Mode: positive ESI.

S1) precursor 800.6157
[184.0732;100% "C5H15NO4P+", 185.0744;5%, 306.2790;3%, 321.3191;2%, 657.5828;18% "C43H77O4+", 658.5851;8%, 659.6123;3%, 661.6102;4%, 800.6218;12% "C45H87NO8P+ (precursor)"]
Annotation: Ion formula C45H87NO8P+; adduct and structure open. Class: Glycerophospholipids. RT 9.1 min.

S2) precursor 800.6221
[184.0729;100% "C5H15NO4P+", 185.0765;4%, 657.5864;13%, 658.5820;4%, 798.5995;3%, 800.6129;11% "C45H87NO8P+ (precursor)"]
Annotation: Ion formula probably C45H87NO8P+. RT 9.2 min.

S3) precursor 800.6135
[184.0731;100% "C5H15NO4P+", 185.0787;8%, 657.5807;11% "C43H77O4+", 658.5901;4% "C39H81NO4P+", 661.6035;2%, 800.6168;12% "C45H87NO8P+ (precursor)"]
Annotation: Ion formula C45H87NO8P+; adduct and structure open. Class: Glycerophospholipids. RT 9.2 min.

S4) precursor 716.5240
[97.1049;5%, 239.2323;7%, 263.2375;7% "C18H31O+", 282.2731;3%, 306.2791;14% "C20H36NO+", 313.2729;5% "C19H37O3+", 337.2780;3%, 575.5042;100% "C37H67O4+", 576.5081;40%, 577.5172;20% "C37H69O4+", 578.5132;4%, 599.5003;9%, 600.5093;3%, 601.5125;4%, 621.4892;7%]
Annotation: Level 3: PE 34:2 | C39H74NO8P | [M+H]+. Only the total of carbons and double bonds is known. RT 9.9 min.

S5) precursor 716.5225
[109.1023;4%, 175.1500;3%, 239.2349;7%, 263.2357;9%, 282.2823;6%, 306.2808;9%, 313.2706;7%, 319.2693;3%, 337.2690;4%, 338.2755;4%, 575.5028;100% "C37H67O4+", 576.5053;34%, 577.5163;27%, 578.5271;4%, 599.4977;8%, 601.5195;5%, 615.5029;4%, 621.4856;7% "C34H70O7P+ (C5H5NO lost)"]
Annotation: [M+H]+ of PE 34:2, C39H74NO8P (rule-based lipid annotation). Sum composition; the individual chains are not resolved. RT 9.9 min.

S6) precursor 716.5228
[85.0996;5%, 239.2398;7%, 263.2378;14% "C18H31O+", 265.2488;3%, 282.2762;7%, 306.2769;10%, 308.2930;4%, 313.2755;4%, 337.2756;6%, 575.4056;4%, 575.5024;100% "C37H67O4+", 576.5038;42%, 577.5156;28%, 578.5205;5%, 599.5052;4%, 601.5182;3%, 602.5125;5%, 603.5264;6%, 621.4868;8% "C34H70O7P+ (C5H5NO lost)"]
Annotation: Fragments are those of a phosphatidylethanolamine. Mass fits PE 34:2, C39H74NO8P, as [M+H]+. RT 10.0 min.

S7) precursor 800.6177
[184.0729;100% "C5H15NO4P+", 185.0751;7%, 657.5839;13% "C43H77O4+", 658.5884;5%, 659.5958;2%, 661.6111;7% "C43H81O4+", 662.6048;2%, 800.6131;12% "C45H87NO8P+ (precursor)"]
Annotation: Ion formula C45H87NO8P+; adduct and structure open. RT 10.0 min.

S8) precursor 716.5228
[83.0871;4%, 95.0857;7% "C7H11+", 221.2302;4%, 239.2391;5%, 263.2375;8% "C18H31O+", 282.2849;6%, 306.2815;12%, 307.2830;4%, 313.2735;6% "C19H37O3+", 337.2742;6% "C21H37O3+", 534.4914;4%, 575.5031;100% "C37H67O4+", 576.5066;41%, 577.5170;20% "C37H69O4+", 578.5234;5%, 599.4971;15%, 600.5012;5%, 615.4905;4%, 621.4833;11% "C34H70O7P+ (C5H5NO lost)"]
Annotation: Fragments are those of a phosphatidylethanolamine. Mass fits PE 34:2, C39H74NO8P, as [M+H]+. RT 10.0 min.

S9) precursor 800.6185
[184.0735;100% "C5H15NO4P+", 185.0747;6%, 195.0039;2%, 657.5831;14% "C43H77O4+", 658.5861;8%, 661.6215;5%, 800.6172;12% "C45H87NO8P+ (precursor)"]
Annotation: Ion formula C45H87NO8P+; adduct and structure open. Class: Glycerophospholipids. RT 10.0 min.

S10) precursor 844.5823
[117.0887;1%, 157.1039;2%, 175.1356;2%, 184.0736;46% "C5H15NO4P+", 185.0784;3%, 186.1236;2%, 282.2777;2%, 447.2952;2%, 505.3315;2%, 657.5788;4%, 658.5867;2%, 842.6664;5%, 844.5818;100% "C49H83NO8P+ (precursor)"]
Annotation: Formula only (level 4): ion C49H83NO8P+; adduct uncertain. RT 10.5 min.

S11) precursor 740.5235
[263.2397;10%, 306.2783;12% "C20H36NO+", 337.2780;4%, 599.5029;100% "C39H67O4+", 600.4513;8%, 600.5068;37%, 601.5143;13%, 737.5010;13%, 738.4946;4%]
Annotation: Fragments are those of a phosphatidylethanolamine. Mass fits PE 36:4, C41H74NO8P, as [M+H]+. Sum composition; the individual chains are not resolved. RT 10.8 min.

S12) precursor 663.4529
[363.1776;4%, 438.2882;4%, 438.7880;6%, 439.2034;28% "C26H32O4P+", 440.2131;8%, 467.3145;6%, 495.2656;100% "C30H40O4P+", 496.2697;23%, 496.3307;7%, 496.8217;5%, 551.3263;65% "C34H48O4P+", 552.3298;17%, 553.3384;5%, 607.3919;40% "C38H56O4P+ (C4H8 lost)", 608.3915;19%, 609.4044;7%, 651.7691;5%, 663.4503;12% "C42H64O4P+ (precursor)"]
Annotation: [M+H]+ of Tris(2,4-di-tert-butylphenyl)phosphate (C42H63O4P); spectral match. C(C)(C)(C)c1ccc(OP(=O)(Oc2ccc(C(C)(C)C)cc2C(C)(C)C)Oc2ccc(C(C)(C)C)cc2C(C)(C)C)c(C(C)(C)C)c1. RT 11.8 min.

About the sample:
Instrument: maXis
Run details: run type: blank; method: C18 RP-UHPLC, positive mode, maXis Impact
Data set: GFOP - Food - Plate11 grain nut
Repository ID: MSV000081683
